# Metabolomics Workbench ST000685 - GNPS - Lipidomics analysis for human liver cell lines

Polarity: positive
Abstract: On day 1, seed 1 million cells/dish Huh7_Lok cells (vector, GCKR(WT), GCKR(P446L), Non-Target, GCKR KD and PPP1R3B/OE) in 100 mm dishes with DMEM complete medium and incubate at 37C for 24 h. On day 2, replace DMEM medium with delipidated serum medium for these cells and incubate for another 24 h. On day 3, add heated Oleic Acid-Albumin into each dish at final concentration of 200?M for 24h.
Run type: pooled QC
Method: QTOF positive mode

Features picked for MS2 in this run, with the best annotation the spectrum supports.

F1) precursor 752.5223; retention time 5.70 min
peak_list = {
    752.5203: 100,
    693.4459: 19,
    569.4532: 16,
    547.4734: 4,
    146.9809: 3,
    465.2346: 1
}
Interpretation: Likely formula C40H76NO8P ([M+Na]+, ion C40H76NNaO8P+).
Fragment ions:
  146.9809: C2H5NaO4P+
  547.4734: C35H63O4+
  693.4459: C37H67NaO8P+ loss of C3H9N
  752.5203: precursor

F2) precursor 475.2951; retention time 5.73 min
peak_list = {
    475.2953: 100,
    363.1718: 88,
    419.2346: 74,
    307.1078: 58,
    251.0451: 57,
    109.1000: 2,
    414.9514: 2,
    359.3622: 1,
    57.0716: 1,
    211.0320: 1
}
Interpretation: Likely formula C28H43O4P ([M+H]+, ion C28H44O4P+).
Fragment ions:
  251.0451: C12H12O4P+
  307.1078: C16H20O4P+
  363.1718: C20H28O4P+
  419.2346: C24H36O4P+ loss of C4H8
  475.2953: precursor
Candidates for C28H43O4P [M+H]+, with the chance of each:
  0.36 bis(2,4-ditert-butylphenyl) hydrogen phosphate, CC(C)(C)c1ccc(OP(=O)(O)Oc2ccc(C(C)(C)C)cc2C(C)(C)C)c(C(C)(C)C)c1
  0.64 none of these

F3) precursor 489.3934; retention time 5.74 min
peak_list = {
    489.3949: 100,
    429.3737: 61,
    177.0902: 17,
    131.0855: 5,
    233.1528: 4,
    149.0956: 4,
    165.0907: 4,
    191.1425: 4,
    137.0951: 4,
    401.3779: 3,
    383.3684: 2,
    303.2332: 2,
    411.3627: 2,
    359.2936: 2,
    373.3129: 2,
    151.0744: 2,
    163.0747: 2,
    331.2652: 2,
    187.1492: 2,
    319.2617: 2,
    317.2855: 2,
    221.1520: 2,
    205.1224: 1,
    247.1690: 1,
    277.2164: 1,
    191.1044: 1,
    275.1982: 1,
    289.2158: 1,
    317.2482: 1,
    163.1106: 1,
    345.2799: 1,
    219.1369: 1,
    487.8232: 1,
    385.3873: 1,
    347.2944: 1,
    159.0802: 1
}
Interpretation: Ion formula C31H53O4+; adduct and structure open. Class: Prenol lipids.
Fragment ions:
  131.0855: C10H11+
  137.0951: C9H13O+
  149.0956: C10H13O+
  165.0907: C10H13O2+
  177.0902: C11H13O2+
  191.1425: C13H19O+
  233.1528: C15H21O2+
  401.3779: C28H49O+ loss of C3H4O3
  429.3737: C29H49O2+ loss of C2H4O2
  489.3949: precursor

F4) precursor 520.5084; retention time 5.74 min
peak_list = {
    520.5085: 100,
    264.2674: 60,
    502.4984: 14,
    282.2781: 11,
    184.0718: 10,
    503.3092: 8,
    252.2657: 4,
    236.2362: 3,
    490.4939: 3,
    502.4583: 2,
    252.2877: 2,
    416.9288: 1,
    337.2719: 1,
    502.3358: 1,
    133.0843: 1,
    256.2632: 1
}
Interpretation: [M+H-H2O]+ of Cer 18:1;O2/16:0, C34H67NO3 (rule-based lipid annotation). Double-bond positions are not determined.
Fragment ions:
  236.2362: C16H30N+
  264.2674: C18H34N+
  282.2781: C18H36NO+
  490.4939: C33H64NO+ loss of CH2O
  502.4984: C34H64NO+ loss of H2O
  520.5085: precursor

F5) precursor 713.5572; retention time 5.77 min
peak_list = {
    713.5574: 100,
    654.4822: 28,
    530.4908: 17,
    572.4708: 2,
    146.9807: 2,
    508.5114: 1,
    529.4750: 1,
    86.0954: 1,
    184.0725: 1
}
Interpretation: Likely formula C38H79N2O6P ([M+Na]+, ion C38H79N2NaO6P+).
Fragment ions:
  654.4822: C35H70NNaO6P+ loss of C3H9N
  713.5574: precursor

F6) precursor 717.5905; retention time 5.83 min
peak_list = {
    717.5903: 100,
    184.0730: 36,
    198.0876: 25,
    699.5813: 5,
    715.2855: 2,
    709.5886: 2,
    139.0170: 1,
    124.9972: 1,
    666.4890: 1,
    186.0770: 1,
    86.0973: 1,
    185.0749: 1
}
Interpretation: Lipid: SM 35:1;O2 (C40H81N2O6P, [M+H]+). Sum composition; the individual chains are not resolved.
Fragment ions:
  184.0730: C5H15NO4P+
  198.0876: C6H17NO4P+
  699.5813: C40H80N2O5P+ loss of H2O
  717.5903: precursor

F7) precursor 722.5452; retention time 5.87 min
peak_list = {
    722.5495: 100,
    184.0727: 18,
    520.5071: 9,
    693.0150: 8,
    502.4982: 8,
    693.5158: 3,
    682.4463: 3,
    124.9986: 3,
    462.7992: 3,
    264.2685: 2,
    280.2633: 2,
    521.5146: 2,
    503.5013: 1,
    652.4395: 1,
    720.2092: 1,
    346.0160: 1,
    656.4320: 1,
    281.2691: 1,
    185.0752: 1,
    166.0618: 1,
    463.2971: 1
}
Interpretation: Ion formula C40H78NNaO6P+; adduct and structure open. Another ion of the same compound would help confirm this.
Fragment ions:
  264.2685: C18H34N+
  280.2633: C18H34NO+
  693.5158: C39H75NaO6P+ loss of CH3N
  722.5495: precursor

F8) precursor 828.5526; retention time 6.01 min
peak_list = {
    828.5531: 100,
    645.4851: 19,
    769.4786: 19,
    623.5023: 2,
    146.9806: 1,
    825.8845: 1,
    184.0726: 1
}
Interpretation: Likely formula C46H80NO8P ([M+Na]+, ion C46H80NNaO8P+).
Fragment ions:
  146.9806: C2H5NaO4P+
  769.4786: C43H71NaO8P+ loss of C3H9N
  828.5531: precursor
